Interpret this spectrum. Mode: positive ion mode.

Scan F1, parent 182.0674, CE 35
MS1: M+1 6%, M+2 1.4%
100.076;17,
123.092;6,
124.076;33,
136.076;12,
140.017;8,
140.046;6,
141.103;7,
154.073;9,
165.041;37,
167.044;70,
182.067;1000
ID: Ion C6H8N5O2+, likely [M+H]+ of C6H7N5O2; structure open. Class: Imidazopyrimidines. Estimated probability 0.98. Elutes at 2.0 min.
Structure candidates for C6H7N5O2 [M+H]+, most likely first: 0.09 2-imino-7-methyl-3H-purine-6,8-diol, Cn1c(=O)[nH]c2[nH]c(N)nc(=O)c21; 0.08 2-amino-6-methoxy-7,9-dihydropurin-8-one, COc1nc(N)nc2[nH]c(=O)[nH]c12; 0.06 2-amino-8-methoxy-1,7-dihydropurin-6-one, COc1nc2nc(N)[nH]c(=O)c2[nH]1; 0.77 other
Peaks: m/z 140.046 C5H6N3O2+ loss of CH2N2; m/z 154.073 C5H8N5O+ loss of CO; m/z 165.041 C6H5N4O2+ loss of NH3; m/z 167.044 C5H5N5O2+•; m/z 182.067 C6H8N5O2+ precursor

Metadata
Acquired on: Thermo Orbitrap Exploris 480
Study design: Urine metabolite profiling of men at baseline altitude and after a month at high altitude to find metabolic changes caused by hypobaric hypoxia.
Run type: pooled QC
Sample metadata: sample source: Solvent Mixture; material: Urine; chromatography: Reversed phase; ACQUITY UPLC HSS C18 (100 x 2.1mm,1.8um)
Dataset: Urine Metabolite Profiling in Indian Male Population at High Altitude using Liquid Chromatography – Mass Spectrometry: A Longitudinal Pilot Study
